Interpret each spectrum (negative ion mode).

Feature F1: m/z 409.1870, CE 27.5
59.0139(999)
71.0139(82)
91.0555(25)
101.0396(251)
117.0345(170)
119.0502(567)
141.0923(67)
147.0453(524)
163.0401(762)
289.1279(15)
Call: Ion formula probably C21H29O8-.
Peaks:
  59.0139 C2H3O2-
  71.0139 C3H3O2-
  101.0396 C8H5-
  117.0345 C8H5O-
  119.0502 C8H7O-
  141.0923 C8H13O2-
  147.0453 C9H7O2-
  163.0401 C9H7O3-

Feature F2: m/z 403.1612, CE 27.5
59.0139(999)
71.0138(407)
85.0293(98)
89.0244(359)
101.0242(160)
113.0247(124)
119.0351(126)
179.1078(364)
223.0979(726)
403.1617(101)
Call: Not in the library, but it fragments like 12:4+3O fatty acyl hexoside (O=C(O)CC1CCC(=O)C1CC=CCCOC1OC(CO)C(O)C(O)C1O) offset by +15.9949 = +O. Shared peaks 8, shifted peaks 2. Formula C18H28O10, [M-H]-. Probably an extra oxygen (hydroxylated or oxidized form); the site is not known. The formula is firmer than the structure.
Peaks:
  59.0139 C2H3O2-
  71.0138 C3H3O2-
  85.0293 C4H5O2-
  89.0244 C3H5O3-
  101.0242 C4H5O3-
  113.0247 C5H5O3-
  119.0351 C4H7O4-
  179.1078 C11H15O2-
  223.0979 C12H15O4-
  403.1617 C18H27O10- (precursor)

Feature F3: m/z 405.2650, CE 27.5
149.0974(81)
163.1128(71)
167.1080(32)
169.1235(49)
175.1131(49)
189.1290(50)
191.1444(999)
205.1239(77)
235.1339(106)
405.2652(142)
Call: Likely formula C24H38O5 ([M-H]-, ion C24H37O5-).
Peaks:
  149.0974 C10H13O-
  163.1128 C11H15O-
  169.1235 C10H17O2-
  175.1131 C12H15O-
  189.1290 C13H17O-
  191.1444 C13H19O-
  205.1239 C13H17O2-
  235.1339 C14H19O3-
  405.2652 C24H37O5- (precursor)

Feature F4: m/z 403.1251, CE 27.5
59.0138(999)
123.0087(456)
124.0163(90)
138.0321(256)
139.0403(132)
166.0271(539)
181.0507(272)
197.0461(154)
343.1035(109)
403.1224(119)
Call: Ion formula probably C17H23O11-.
Peaks:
  59.0138 C2H3O2-
  138.0321 C7H6O3-•
  139.0403 C7H7O3-
  166.0271 C8H6O4-•
  181.0507 C9H9O4-
  197.0461 C9H9O5-
  343.1035 C15H19O9-
  403.1224 C17H23O11- (precursor)

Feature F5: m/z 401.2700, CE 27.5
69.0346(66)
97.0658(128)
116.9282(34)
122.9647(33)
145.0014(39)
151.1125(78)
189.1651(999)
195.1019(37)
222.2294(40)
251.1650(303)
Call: Ion formula probably C25H37O4-.
Peaks:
  69.0346 C4H5O-
  97.0658 C6H9O-
  151.1125 C10H15O-
  189.1651 C14H21-
  251.1650 C15H23O3-
Chance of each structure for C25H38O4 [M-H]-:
  CC(=CCCC(=CC(=O)O)C(=O)O)CCC=C(C)CCC1=C(C)CCCC1(C)C, p=0.44
  CC(=CCCC1=CC(=O)OC1O)CCC=C(C)CCC1=C(C)C(O)CCC1(C)C, p=0.03
  none of these, p=0.53

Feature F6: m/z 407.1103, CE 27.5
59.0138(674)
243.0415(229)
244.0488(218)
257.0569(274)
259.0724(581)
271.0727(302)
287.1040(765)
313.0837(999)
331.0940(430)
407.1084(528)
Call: Likely formula C18H20N2O9 ([M-H]-, ion C18H19N2O9-).
Peaks:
  59.0138 C2H3O2-
  243.0415 C12H7N2O4-
  244.0488 C12H8N2O4-•
  257.0569 C13H9N2O4-
  259.0724 C13H11N2O4-
  271.0727 C14H11N2O4-
  287.1040 C15H15N2O4-
  313.0837 C16H13N2O5-
  331.0940 C16H15N2O6-
  407.1084 C18H19N2O9- (precursor)

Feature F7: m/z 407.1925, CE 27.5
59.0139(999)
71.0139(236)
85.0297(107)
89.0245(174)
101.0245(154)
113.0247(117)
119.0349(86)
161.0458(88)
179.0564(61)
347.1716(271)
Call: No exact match. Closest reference: 2-(hydroxymethyl)-6-[[(1R,4S)-2,2,4-trimethyl-3-oxabicyclo[2.2.2]octan-5-yl]oxy]oxane-3,4,5-triol, CC1(C)OC2(C)CCC1CC2OC1OC(CO)C(O)C(O)C1O ([M+CH3COO]- 391.1974), shifted by +15.9949 (+O). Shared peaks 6, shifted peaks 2. Ion C18H31O10-, neutral C16H28O8. Probably an extra oxygen (hydroxylated or oxidized form); the site is not known. Treat the relationship as a lead only.
Peaks:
  59.0139 C2H3O2-
  71.0139 C3H3O2-
  85.0297 C4H5O2-
  89.0245 C3H5O3-
  101.0245 C4H5O3-
  113.0247 C5H5O3-
  161.0458 C6H9O5-
  347.1716 C16H27O8-

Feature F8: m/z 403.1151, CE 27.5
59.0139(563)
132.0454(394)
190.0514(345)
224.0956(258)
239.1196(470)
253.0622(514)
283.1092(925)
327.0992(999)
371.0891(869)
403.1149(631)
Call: Likely formula C19H20N2O8 ([M-H]-, ion C19H19N2O8-).
Peaks:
  59.0139 C2H3O2-
  132.0454 C8H6NO-
  190.0514 C10H8NO3-
  224.0956 C14H12N2O-•
  239.1196 C15H15N2O-
  253.0622 C14H9N2O3-
  283.1092 C16H15N2O3-
  327.0992 C17H15N2O5-
  371.0891 C18H15N2O7-
  403.1149 C19H19N2O8- (precursor)

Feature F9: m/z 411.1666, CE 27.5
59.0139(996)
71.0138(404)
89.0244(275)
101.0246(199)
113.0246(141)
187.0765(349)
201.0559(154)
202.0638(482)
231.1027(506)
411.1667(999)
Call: Likely formula C20H28O9 ([M-H]-, ion C20H27O9-).
Peaks:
  59.0139 C2H3O2-
  71.0138 C3H3O2-
  89.0244 C3H5O3-
  101.0246 C4H5O3-
  113.0246 C5H5O3-
  187.0765 C12H11O2-
  201.0559 C12H9O3-
  202.0638 C12H10O3-•
  231.1027 C14H15O3-
  411.1667 C20H27O9- (precursor)

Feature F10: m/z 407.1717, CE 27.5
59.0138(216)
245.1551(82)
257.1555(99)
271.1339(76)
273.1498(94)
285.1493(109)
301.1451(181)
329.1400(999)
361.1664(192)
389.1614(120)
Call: Ion formula C21H27O8-; adduct and structure open.
Peaks:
  59.0138 C2H3O2-
  245.1551 C16H21O2-
  257.1555 C17H21O2-
  271.1339 C17H19O3-
  273.1498 C17H21O3-
  285.1493 C18H21O3-
  301.1451 C18H21O4-
  329.1400 C19H21O5-
  361.1664 C20H25O6-
  389.1614 C21H25O7-

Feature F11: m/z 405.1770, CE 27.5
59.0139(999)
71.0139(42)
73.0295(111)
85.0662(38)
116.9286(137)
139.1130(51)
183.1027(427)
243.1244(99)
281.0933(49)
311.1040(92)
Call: Ion formula C18H29O10-; adduct and structure open.
Peaks:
  59.0139 C2H3O2-
  71.0139 C3H3O2-
  73.0295 C3H5O2-
  139.1130 C9H15O-
  183.1027 C10H15O3-
  243.1244 C12H19O5-

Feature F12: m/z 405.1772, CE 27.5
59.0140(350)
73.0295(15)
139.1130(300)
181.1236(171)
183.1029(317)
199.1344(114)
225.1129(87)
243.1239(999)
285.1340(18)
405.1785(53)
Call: Likely formula C18H30O10 ([M-H]-, ion C18H29O10-).
Peaks:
  59.0140 C2H3O2-
  139.1130 C9H15O-
  181.1236 C11H17O2-
  183.1029 C10H15O3-
  199.1344 C11H19O3-
  225.1129 C12H17O4-
  243.1239 C12H19O5-
  405.1785 C18H29O10- (precursor)

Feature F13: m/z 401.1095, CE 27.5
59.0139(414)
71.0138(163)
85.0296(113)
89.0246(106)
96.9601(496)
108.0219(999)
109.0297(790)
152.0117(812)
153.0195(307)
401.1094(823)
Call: Ion formula C17H21O11-; adduct and structure open. Class: Organooxygen compounds.
Peaks:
  59.0139 C2H3O2-
  71.0138 C3H3O2-
  85.0296 C4H5O2-
  89.0246 C3H5O3-
  108.0219 C6H4O2-•
  109.0297 C6H5O2-
  152.0117 C7H4O4-•
  153.0195 C7H5O4-
  401.1094 C17H21O11- (precursor)

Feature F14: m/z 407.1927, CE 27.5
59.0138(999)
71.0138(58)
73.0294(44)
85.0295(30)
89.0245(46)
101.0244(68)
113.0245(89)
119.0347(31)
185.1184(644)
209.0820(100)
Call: Ion formula C18H31O10-; adduct and structure open.
Peaks:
  59.0138 C2H3O2-
  71.0138 C3H3O2-
  73.0294 C3H5O2-
  89.0245 C3H5O3-
  101.0244 C4H5O3-
  113.0245 C5H5O3-
  185.1184 C10H17O3-
  209.0820 C11H13O4-

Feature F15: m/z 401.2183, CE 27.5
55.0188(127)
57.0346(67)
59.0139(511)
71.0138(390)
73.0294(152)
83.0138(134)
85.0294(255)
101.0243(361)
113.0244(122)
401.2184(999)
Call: Likely formula C20H34O8 ([M-H]-, ion C20H33O8-).
Peaks:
  55.0188 C3H3O-
  57.0346 C3H5O-
  59.0139 C2H3O2-
  71.0138 C3H3O2-
  73.0294 C3H5O2-
  83.0138 C4H3O2-
  85.0294 C4H5O2-
  101.0243 C4H5O3-
  113.0244 C5H5O3-
  401.2184 C20H33O8- (precursor)

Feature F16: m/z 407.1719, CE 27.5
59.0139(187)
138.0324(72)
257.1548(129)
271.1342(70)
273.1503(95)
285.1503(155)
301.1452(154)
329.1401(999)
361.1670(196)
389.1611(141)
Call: Ion formula C21H27O8-; adduct and structure open.
Peaks:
  59.0139 C2H3O2-
  257.1548 C17H21O2-
  271.1342 C17H19O3-
  273.1503 C17H21O3-
  285.1503 C18H21O3-
  301.1452 C18H21O4-
  329.1401 C19H21O5-
  361.1670 C20H25O6-
  389.1611 C21H25O7-

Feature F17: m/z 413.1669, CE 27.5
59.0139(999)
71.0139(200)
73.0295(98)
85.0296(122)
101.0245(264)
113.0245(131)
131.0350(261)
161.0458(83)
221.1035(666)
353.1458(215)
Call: Ion formula C16H29O12-; adduct and structure open. Class: Organooxygen compounds.
Peaks:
  59.0139 C2H3O2-
  71.0139 C3H3O2-
  73.0295 C3H5O2-
  85.0296 C4H5O2-
  101.0245 C4H5O3-
  113.0245 C5H5O3-
  131.0350 C5H7O4-
  161.0458 C6H9O5-
  221.1035 C9H17O6-
  353.1458 C14H25O10-

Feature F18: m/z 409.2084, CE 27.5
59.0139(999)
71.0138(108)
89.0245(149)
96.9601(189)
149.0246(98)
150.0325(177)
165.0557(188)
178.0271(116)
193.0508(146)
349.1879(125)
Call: Ion formula C18H33O10-; adduct and structure open.
Peaks:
  59.0139 C2H3O2-
  71.0138 C3H3O2-
  89.0245 C3H5O3-
  149.0246 C8H5O3-
  150.0325 C8H6O3-•
  165.0557 C9H9O3-
  178.0271 C9H6O4-•
  193.0508 C10H9O4-
  349.1879 C16H29O8-

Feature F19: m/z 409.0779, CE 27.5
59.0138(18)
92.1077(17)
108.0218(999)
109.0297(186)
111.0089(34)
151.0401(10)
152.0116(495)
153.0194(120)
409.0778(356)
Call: Level 4: C18H18O11 | [M-H]-.
Peaks:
  108.0218 C6H4O2-•
  109.0297 C6H5O2-
  152.0116 C7H4O4-•
  153.0194 C7H5O4-
  409.0778 C18H17O11- (precursor)

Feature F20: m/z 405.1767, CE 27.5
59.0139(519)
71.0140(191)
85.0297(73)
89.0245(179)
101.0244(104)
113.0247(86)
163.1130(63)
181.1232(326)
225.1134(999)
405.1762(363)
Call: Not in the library, but it fragments like 12:4+3O fatty acyl hexoside (O=C(O)CC1CCC(=O)C1CC=CCCOC1OC(CO)C(O)C(O)C1O) offset by +18.0106 = +H2O. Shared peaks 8, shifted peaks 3. That gives C18H29O10-. Suggests water added: a hydrated form, or a less dehydrated ion of the same compound. The link is tentative.
Peaks:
  59.0139 C2H3O2-
  71.0140 C3H3O2-
  85.0297 C4H5O2-
  89.0245 C3H5O3-
  101.0244 C4H5O3-
  113.0247 C5H5O3-
  163.1130 C11H15O-
  181.1232 C11H17O2-
  225.1134 C12H17O4-
  405.1762 C18H29O10- (precursor)

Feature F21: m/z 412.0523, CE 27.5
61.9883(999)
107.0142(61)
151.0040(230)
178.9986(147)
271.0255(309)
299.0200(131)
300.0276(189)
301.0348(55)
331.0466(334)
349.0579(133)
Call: The ion is best explained as C16H14NO12-.
Peaks:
  300.0276 C15H8O7-•
  301.0348 C15H9O7-

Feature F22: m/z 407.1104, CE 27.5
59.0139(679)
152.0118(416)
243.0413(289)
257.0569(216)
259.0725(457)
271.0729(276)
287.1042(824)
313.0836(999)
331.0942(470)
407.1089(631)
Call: Likely formula C18H20N2O9 ([M-H]-, ion C18H19N2O9-).
Peaks:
  59.0139 C2H3O2-
  152.0118 C7H4O4-•
  243.0413 C12H7N2O4-
  257.0569 C13H9N2O4-
  259.0725 C13H11N2O4-
  271.0729 C14H11N2O4-
  287.1042 C15H15N2O4-
  313.0836 C16H13N2O5-
  331.0942 C16H15N2O6-
  407.1089 C18H19N2O9- (precursor)

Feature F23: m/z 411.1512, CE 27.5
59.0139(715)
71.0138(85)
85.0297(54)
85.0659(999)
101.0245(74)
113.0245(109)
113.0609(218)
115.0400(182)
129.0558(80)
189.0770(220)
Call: Ion formula probably C16H27O12-.
Peaks:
  59.0139 C2H3O2-
  71.0138 C3H3O2-
  85.0297 C4H5O2-
  85.0659 C5H9O-
  101.0245 C4H5O3-
  113.0245 C5H5O3-
  113.0609 C6H9O2-
  115.0400 C5H7O3-
  129.0558 C6H9O3-
  189.0770 C8H13O5-

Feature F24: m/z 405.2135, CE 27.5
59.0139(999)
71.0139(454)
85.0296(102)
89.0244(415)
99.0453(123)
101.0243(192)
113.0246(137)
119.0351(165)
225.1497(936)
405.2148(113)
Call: Ion formula C19H33O9-; adduct and structure open.
Peaks:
  59.0139 C2H3O2-
  71.0139 C3H3O2-
  85.0296 C4H5O2-
  89.0244 C3H5O3-
  99.0453 C5H7O2-
  101.0243 C4H5O3-
  113.0246 C5H5O3-
  119.0351 C4H7O4-
  225.1497 C13H21O3-
  405.2148 C19H33O9- (precursor)

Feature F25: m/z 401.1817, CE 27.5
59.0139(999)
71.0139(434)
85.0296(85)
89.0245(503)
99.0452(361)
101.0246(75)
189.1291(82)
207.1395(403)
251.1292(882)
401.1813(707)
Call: Ion formula C19H29O9-; adduct and structure open.
Peaks:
  59.0139 C2H3O2-
  71.0139 C3H3O2-
  85.0296 C4H5O2-
  89.0245 C3H5O3-
  99.0452 C5H7O2-
  101.0246 C4H5O3-
  189.1291 C13H17O-
  207.1395 C13H19O2-
  251.1292 C14H19O4-
  401.1813 C19H29O9- (precursor)

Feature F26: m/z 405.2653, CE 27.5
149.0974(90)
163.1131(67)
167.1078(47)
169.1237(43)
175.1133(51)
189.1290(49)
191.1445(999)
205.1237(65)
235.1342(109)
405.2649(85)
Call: Likely formula C24H38O5 ([M-H]-, ion C24H37O5-).
Peaks:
  149.0974 C10H13O-
  163.1131 C11H15O-
  167.1078 C10H15O2-
  169.1237 C10H17O2-
  175.1133 C12H15O-
  189.1290 C13H17O-
  191.1445 C13H19O-
  205.1237 C13H17O2-
  235.1342 C14H19O3-
  405.2649 C24H37O5- (precursor)

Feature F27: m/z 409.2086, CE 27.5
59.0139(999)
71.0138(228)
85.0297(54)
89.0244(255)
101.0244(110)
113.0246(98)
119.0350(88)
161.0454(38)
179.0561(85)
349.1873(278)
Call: Ion formula C18H33O10-; adduct and structure open.
Peaks:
  59.0139 C2H3O2-
  71.0138 C3H3O2-
  85.0297 C4H5O2-
  89.0244 C3H5O3-
  101.0244 C4H5O3-
  113.0246 C5H5O3-
  119.0350 C4H7O4-
  179.0561 C6H11O6-
  349.1873 C16H29O8-

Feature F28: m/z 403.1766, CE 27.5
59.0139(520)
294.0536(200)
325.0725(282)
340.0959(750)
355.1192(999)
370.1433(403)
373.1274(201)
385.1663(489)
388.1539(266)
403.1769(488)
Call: Likely formula C22H28O7 ([M-H]-, ion C22H27O7-).
Peaks:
  59.0139 C2H3O2-
  355.1192 C20H19O6-
  370.1433 C21H22O6-•
  385.1663 C22H25O6-
  388.1539 C21H24O7-•
  403.1769 C22H27O7- (precursor)

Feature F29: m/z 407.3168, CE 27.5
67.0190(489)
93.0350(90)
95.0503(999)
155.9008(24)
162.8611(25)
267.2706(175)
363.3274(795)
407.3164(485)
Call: Likely formula C25H44O4 ([M-H]-, ion C25H43O4-).
Peaks:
  67.0190 C4H3O-
  93.0350 C6H5O-
  95.0503 C6H7O-
  267.2706 C18H35O-
  363.3274 C24H43O2-
  407.3164 C25H43O4- (precursor)

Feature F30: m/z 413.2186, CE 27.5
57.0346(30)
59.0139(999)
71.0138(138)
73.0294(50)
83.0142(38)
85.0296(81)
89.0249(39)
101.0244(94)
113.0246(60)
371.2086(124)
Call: Likely formula C21H34O8 ([M-H]-, ion C21H33O8-).
Peaks:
  59.0139 C2H3O2-
  71.0138 C3H3O2-
  73.0294 C3H5O2-
  85.0296 C4H5O2-
  101.0244 C4H5O3-
  113.0246 C5H5O3-
  371.2086 C19H31O7-
Chance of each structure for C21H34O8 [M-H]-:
  CC(=O)OC1C(OC(C)CCC2C(C)=CC(=O)CC2(C)C)OC(CO)C(O)C1O (in silico), p=0.10
  none of these, p=0.90

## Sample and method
Study organism: Illicium henryi
MS platform: Q Exactive
Data set: Reference metabolome of Illicium henryi, several tissues, redundant spectra removed
